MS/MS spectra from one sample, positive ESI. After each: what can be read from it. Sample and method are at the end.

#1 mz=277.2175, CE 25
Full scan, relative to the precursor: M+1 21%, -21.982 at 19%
81.0707[10] C6H9+; 95.0862[9] C7H11+; 119.0865[15] C9H11+; 121.1016[9]; 133.1020[24] C10H13+; 135.1175[8] C10H15+; 147.1172[10] C11H15+; 161.1332[8] C12H17+; 165.0923[14] C10H13O2+; 231.2117[32] C17H27+ loss of CH2O2; 241.1962[9] C18H25+ loss of 2 H2O; 249.2224[16] C17H29O+ loss of CO; 259.2062[18]; 277.2170[100] C18H29O2+ (precursor)
What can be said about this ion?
Ion formula C18H29O2+; adduct and structure open. Eluted at 0.9 min.

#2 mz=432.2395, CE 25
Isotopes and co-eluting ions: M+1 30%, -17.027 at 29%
105.0706[100] C8H9+; 119.0862[22] C9H11+; 121.0654[29] C8H9O+; 129.0556[6] C6H9O3+; 135.0810[8] C9H11O+; 147.0656[9] C6H11O4+; 267.1240[7] C14H19O5+; 387.1811[10]
What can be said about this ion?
Likely formula C24H30O6 ([M+NH4]+, ion C24H34NO6+). Eluted at 1.1 min.

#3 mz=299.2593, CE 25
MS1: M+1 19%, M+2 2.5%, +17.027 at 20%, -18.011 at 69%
81.0709[96] C6H9+; 83.0864[81] C6H11+; 95.0865[100] C7H11+; 97.1021[94] C7H13+; 109.1022[71] C8H13+; 111.1177[47] C8H15+; 123.1179[42] C9H15+; 133.1023[36] C10H13+; 141.1281[42] C9H17O+; 147.1176[35] C11H15+; 155.1441[46] C10H19O+; 245.2280[73] C18H29+ loss of 3 H2O; 263.2366[77]; 299.2601[43] C18H35O3+ (precursor)
Annotation?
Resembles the [M+H]+ spectrum of FA 18:2 (m/z 281.2475); the precursor differs by +H2O. Ion formula C18H35O3+. Probably water added: a hydrated form, or a less dehydrated ion of the same compound; the site is not known. The scaffold is a hypothesis. Eluted at 0.9 min.

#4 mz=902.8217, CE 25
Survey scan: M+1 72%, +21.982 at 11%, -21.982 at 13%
81.0708[5] C6H9+; 83.0864[5] C6H11+; 95.0865[9] C7H11+; 265.2542[8] C18H33O+; 601.5255[8] C39H69O4+; 602.5256[5]; 603.5370[100]; 605.5513[6]; 629.5538[6] C41H73O4+
Annotation?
[M+NH4]+ of TG 54:3, C57H104O6 (rule-based lipid annotation). Only the total of carbons and double bonds is known. Eluted at 0.8 min.

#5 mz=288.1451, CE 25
85.0293[44] C4H5O2+; 88.0767[3] C4H10NO+; 106.0872[8] C4H12NO2+; 109.0292[14] C6H5O2+; 127.0396[26] C6H7O3+; 144.1025[3] C7H14NO2+; 145.0503[3] C6H9O4+; 203.9319[3]; 229.0714[23]; 288.1451[100] C13H22NO6+ (precursor)
Which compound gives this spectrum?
Ion formula C13H22NO6+; adduct and structure open. Eluted at 1.2 min.

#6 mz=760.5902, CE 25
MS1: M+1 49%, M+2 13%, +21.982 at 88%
86.0975[5] C5H12N+; 133.0869[4]; 167.0555[6]; 184.0743[100] C5H15NO4P+; 239.0966[4]; 299.0626[12]; 301.0611[5]; 321.0505[5]; 355.0703[4]; 361.0263[5]; 365.1042[4]; 745.7255[4]
Best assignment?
phosphatidylcholine; PC 34:1; C42H82NO8P; [M+H]+. Sum composition; the individual chains are not resolved. Eluted at 0.9 min.

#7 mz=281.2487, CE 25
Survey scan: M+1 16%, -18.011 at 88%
81.0708[86] C6H9+; 83.0864[91] C6H11+; 95.0865[100] C7H11+; 97.1022[87] C7H13+; 109.1020[88] C8H13+; 111.1174[41] C8H15+; 123.1175[44] C9H15+; 133.1021[47] C10H13+; 147.1176[38] C11H15+; 161.1334[41]; 245.2276[96] C18H29+ loss of 2 H2O; 263.1660[35]; 263.2017[55]; 263.2351[62]
Which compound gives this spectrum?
Ion formula C18H33O2+; adduct and structure open. Eluted at 0.8 min.

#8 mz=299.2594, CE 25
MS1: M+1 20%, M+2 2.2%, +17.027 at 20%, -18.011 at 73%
81.0708[81] C6H9+; 83.0865[80] C6H11+; 95.0863[100] C7H11+; 97.1021[99] C7H13+; 109.1020[70] C8H13+; 111.1176[54] C8H15+; 123.1174[58] C9H15+; 133.1018[41] C10H13+; 141.1281[43] C9H17O+; 155.1439[41] C10H19O+; 245.2275[90] C18H29+ loss of 3 H2O; 253.2531[43]; 263.2372[73]; 299.2574[48] C18H35O3+ (precursor)
Which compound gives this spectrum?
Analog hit: FA 18:2 | [M+H]+ | delta +18.0106 | +H2O. Ion formula C18H35O3+. Most simply water added: a hydrated form, or a less dehydrated ion of the same compound, position undetermined. Treat the relationship as a lead only. Eluted at 0.8 min.

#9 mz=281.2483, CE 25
81.0708[32] C6H9+; 83.0864[29] C6H11+; 95.0864[39] C7H11+; 97.1020[34] C7H13+; 105.1113[19]; 107.0862[25] C8H11+; 109.1021[26] C8H13+; 119.0496[23]; 135.0811[100] C9H11O+; 144.0483[50]; 221.0195[31]; 222.0230[43]; 245.2270[29]; 263.2375[26]
Annotation?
Ion formula C18H33O2+; adduct and structure open. Eluted at 1.2 min.

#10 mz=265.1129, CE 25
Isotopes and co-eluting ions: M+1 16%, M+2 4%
122.0720[100] C6H8N3+; 144.0484[27] C6H10NOS+
What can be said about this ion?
Ion formula C12H17N4OS+; adduct and structure open. Eluted at 1.1 min.

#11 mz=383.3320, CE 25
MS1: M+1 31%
81.0708[4] C6H9+; 95.0864[2] C7H11+; 105.0837[1]; 109.1021[1] C8H13+; 135.1167[1]; 182.9881[1]; 247.2407[1]; 251.3015[1]; 305.2501[1]; 365.3224[1] C27H41+ loss of H2O; 383.3319[100] C27H43O+ (precursor)
Identity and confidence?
Ion formula C27H43O+; adduct and structure open. Likely class: Steroids and steroid derivatives. Eluted at 1.2 min.
Chance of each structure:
- 0.28 3,5-cholestadien-7-one, CC(C)CCCC(C)C1CCC2C3C(=O)C=C4C=CCCC4(C)C3CCC12C as [M+H]+
- 0.13 7-Oxocholesterol, CC(C)CCCC(C)C1CCC2C3C(=O)C=C4CC(O)CCC4(C)C3CCC12C as [M+H-H2O]+
- 0.07 CC(C)CCCC(C)C1CCC2C3C(C=O)=C4C=CCCC4(C)C3CCC12C as [M+H]+
- 0.05 CC1=C(C#CC2=CCCC3(C)C2CCC3C(C)CCCC(C)C)CC(O)CC1 as [M+H]+
- 0.03 CC(C)CCCC(C)C1CCC2C3CC(=O)C4=CC=CCC4(C)C3CCC12C as [M+H]+
- 0.44 other

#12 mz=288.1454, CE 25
85.0293[41] C4H5O2+; 109.0292[13] C6H5O2+; 127.0396[26] C6H7O3+; 144.1024[3] C7H14NO2+; 145.0504[3] C6H9O4+; 201.9348[2]; 203.9323[3]; 229.0716[25] C10H13O6+ loss of C3H9N; 270.0653[3]; 288.1453[100] C13H22NO6+ (precursor)
Best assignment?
Ion formula C13H22NO6+; adduct and structure open. Eluted at 1.1 min.

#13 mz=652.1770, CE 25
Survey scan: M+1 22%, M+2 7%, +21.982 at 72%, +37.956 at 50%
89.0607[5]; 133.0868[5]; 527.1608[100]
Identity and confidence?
No confident match or formula. Eluted at 0.9 min.

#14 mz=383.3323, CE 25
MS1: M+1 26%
81.0707[3] C6H9+; 90.9777[1]; 95.0863[1] C7H11+; 227.1087[2]; 247.2432[1] C18H31+; 341.2705[1]; 365.3205[1]; 383.3322[100] C27H43O+ (precursor)
What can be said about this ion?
Ion formula C27H43O+; adduct and structure open. Eluted at 0.8 min.
Chance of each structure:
- 0.30 3,5-cholestadien-7-one, CC(C)CCCC(C)C1CCC2C3C(=O)C=C4C=CCCC4(C)C3CCC12C as [M+H]+
- 0.14 7-Oxocholesterol, CC(C)CCCC(C)C1CCC2C3C(=O)C=C4CC(O)CCC4(C)C3CCC12C as [M+H-H2O]+
- 0.11 CC(C)CCCC(C)C1CCC2C3C(C=O)=C4C=CCCC4(C)C3CCC12C as [M+H]+
- 0.45 other

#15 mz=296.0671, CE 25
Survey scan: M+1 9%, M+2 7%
86.0974[12] C5H12N+; 104.1078[100] C5H14NO+ choline; 236.9933[53]; 296.0670[57] C8H20KNO6P+ (precursor)
Best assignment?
Glycero-3-phosphocholine, C[N+](C)(C)CCOP(=O)([O-])OCC(O)CO; C8H20NO6P, [M+K]+. No standard was run. Eluted at 1.0 min.
Chance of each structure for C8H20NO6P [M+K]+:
- 0.95 Glycero-3-phosphocholine, C[N+](C)(C)CCOP(=O)([O-])OCC(O)CO
- 0.05 other

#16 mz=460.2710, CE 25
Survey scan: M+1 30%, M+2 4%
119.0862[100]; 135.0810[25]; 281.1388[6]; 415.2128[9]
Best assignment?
No confident match or formula. Eluted at 1.1 min.

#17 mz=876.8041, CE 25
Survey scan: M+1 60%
81.0707[7] C6H9+; 83.0866[6] C6H11+; 95.0864[9] C7H11+; 97.1021[4] C7H13+; 109.1021[5] C8H13+; 265.2538[9] C18H33O+; 577.5211[100]; 603.5369[56]
Which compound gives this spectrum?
Level 3: TG 52:2 | C55H102O6 | [M+NH4]+. Eluted at 1.0 min.

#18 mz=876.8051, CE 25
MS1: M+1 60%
81.0708[6] C6H9+; 83.0864[6] C6H11+; 95.0864[8] C7H11+; 97.1023[4] C7H13+; 109.1021[5] C8H13+; 265.2538[9] C18H33O+; 577.5212[100]; 603.5370[56]
What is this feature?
Lipid: TG 52:2 (C55H102O6, [M+NH4]+). Only the total of carbons and double bonds is known. Eluted at 0.8 min.

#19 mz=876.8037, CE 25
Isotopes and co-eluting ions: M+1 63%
81.0708[5] C6H9+; 83.0864[5] C6H11+; 95.0864[8] C7H11+; 109.1020[5] C8H13+; 265.2537[7]; 577.5206[100]; 603.5367[57]
What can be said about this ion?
Level 3: TG 52:2 | C55H102O6 | [M+NH4]+. Eluted at 1.1 min.

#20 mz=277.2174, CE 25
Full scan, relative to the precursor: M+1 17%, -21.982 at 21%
81.0708[7] C6H9+; 93.0707[8] C7H9+; 95.0863[9] C7H11+; 119.0865[12] C9H11+; 121.1021[9]; 133.1017[19] C10H13+; 135.1177[8] C10H15+; 147.1178[10] C11H15+; 165.0919[10] C10H13O2+; 231.2119[33] C17H27+ loss of CH2O2; 241.1960[8]; 249.2220[14]; 259.2065[19]; 277.2174[100] C18H29O2+ (precursor)
Which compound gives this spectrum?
Ion formula C18H29O2+; adduct and structure open. Possibly formed in the source. Eluted at 0.8 min.

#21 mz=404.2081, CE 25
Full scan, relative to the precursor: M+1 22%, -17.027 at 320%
105.0707[100] C8H9+; 121.0655[44] C8H9O+; 129.0550[6] C6H9O3+; 147.0653[9]; 387.1805[4]
Annotation?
Likely formula C22H26O6 ([M+NH4]+, ion C22H30NO6+). Eluted at 1.2 min.
Chance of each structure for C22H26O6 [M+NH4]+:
- 0.47 Cc1ccc(C2OC3COC(c4ccc(C)cc4)OC3C(C(O)CO)O2)cc1
- 0.09 Cc1ccc(C2OCC(C(O)C(O)C3COC(c4ccc(C)cc4)O3)O2)cc1
- 0.04 Cc1ccccc1C1OC2COC(c3ccccc3C)OC2C(C(O)CO)O1
- 0.03 Cc1ccc(C2OCC(C3OC(c4ccc(C)cc4)OC3C(O)CO)O2)cc1
- 0.37 other

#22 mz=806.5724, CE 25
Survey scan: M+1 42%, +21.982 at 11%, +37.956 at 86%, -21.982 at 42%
86.0971[7] C5H12N+; 184.0740[100] C5H15NO4P+; 201.9340[7]; 806.5689[5] C46H81NO8P+ (precursor)
Annotation?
Level 3: PC 38:6 | C46H80NO8P | [M+H]+. Only the total of carbons and double bonds is known. Eluted at 1.1 min.

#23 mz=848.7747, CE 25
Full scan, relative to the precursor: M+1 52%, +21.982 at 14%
81.0706[8] C6H9+; 83.0864[7] C6H11+; 95.0862[12] C7H11+; 97.1019[5] C7H13+; 109.1017[7] C8H13+; 121.1018[5]; 135.1172[5] C10H15+; 239.2375[6]; 265.2534[6]; 549.4906[64] C35H65O4+; 551.5042[21]; 575.5054[100]; 577.5214[58]; 603.5351[5]
Which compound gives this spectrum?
triacylglycerol; TG 50:2; C53H98O6; [M+NH4]+. Sum composition; the individual chains are not resolved. Eluted at 0.8 min.

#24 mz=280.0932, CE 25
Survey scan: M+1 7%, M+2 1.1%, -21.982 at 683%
86.0974[8] C5H12N+; 104.1079[49] C5H14NO+ choline; 221.0195[100] C5H11NaO6P+ (*CCOP(=O)([O-])OCC(O)CO); 280.0932[52] C8H20NNaO6P+ (precursor)
Best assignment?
Glycero-3-phosphocholine, C[N+](C)(C)CCOP(=O)([O-])OCC(O)CO; C8H20NO6P, [M+Na]+. No standard was run. Eluted at 0.9 min.
Chance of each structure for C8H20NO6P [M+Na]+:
- 0.98 Glycero-3-phosphocholine, C[N+](C)(C)CCOP(=O)([O-])OCC(O)CO
- 0.02 other

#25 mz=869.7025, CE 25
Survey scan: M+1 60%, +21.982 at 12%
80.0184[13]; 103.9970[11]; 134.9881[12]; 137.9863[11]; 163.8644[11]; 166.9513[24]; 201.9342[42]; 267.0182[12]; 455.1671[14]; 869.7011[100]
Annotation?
Unknown. Eluted at 1.2 min.

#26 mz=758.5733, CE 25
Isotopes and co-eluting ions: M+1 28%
184.0742[100] C5H15NO4P+; 226.7497[6]; 299.0627[15]; 359.0298[9]; 758.5742[12] C42H81NO8P+ (precursor)
Best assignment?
[M+H]+ of PC 34:2, C42H80NO8P (rule-based lipid annotation). Eluted at 0.8 min.

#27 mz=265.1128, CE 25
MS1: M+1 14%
112.8964[5]; 122.0719[100] C6H8N3+; 144.0483[28] C6H10NOS+
Identity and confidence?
Ion formula C12H17N4OS+; adduct and structure open. Eluted at 1.2 min.

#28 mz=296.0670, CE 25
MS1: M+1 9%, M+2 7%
86.0973[12] C5H12N+; 104.1078[100] C5H14NO+ choline; 236.9933[55]; 296.0668[61] C8H20KNO6P+ (precursor)
Which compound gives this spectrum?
Glycero-3-phosphocholine, C[N+](C)(C)CCOP(=O)([O-])OCC(O)CO; C8H20NO6P, [M+K]+. No standard was run. Eluted at 1.2 min.
Chance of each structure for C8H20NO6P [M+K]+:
- 0.95 Glycero-3-phosphocholine, C[N+](C)(C)CCOP(=O)([O-])OCC(O)CO
- 0.05 other

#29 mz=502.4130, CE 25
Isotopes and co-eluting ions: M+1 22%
90.9773[11]; 109.1019[29] C8H13+; 229.1445[57] C12H21O4+; 240.9947[11]; 313.2737[71]; 327.2496[11]; 467.3782[100] C28H51O5+ loss of H2O + NH3; 470.7938[11]
Identity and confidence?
Ion formula probably C28H56NO6+. Eluted at 0.8 min.

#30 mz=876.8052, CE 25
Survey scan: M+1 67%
81.0707[5] C6H9+; 83.0865[4] C6H11+; 95.0864[8] C7H11+; 97.1020[4] C7H13+; 109.1018[5] C8H13+; 265.2535[8]; 577.5210[100]; 603.5367[54]
What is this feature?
Lipid: TG 52:2 (C55H102O6, [M+NH4]+). Eluted at 0.7 min.

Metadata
Species: Mus musculus
Acquired on: Thermo Q Exactive Plus Orbitrap
Treatment: high-fat diet
Method: positive mode, reversed phase C18
Genotype: LBP overexpression knock-in (LBP KI/KI)
Material: liver
Time: 16 weeks
Sample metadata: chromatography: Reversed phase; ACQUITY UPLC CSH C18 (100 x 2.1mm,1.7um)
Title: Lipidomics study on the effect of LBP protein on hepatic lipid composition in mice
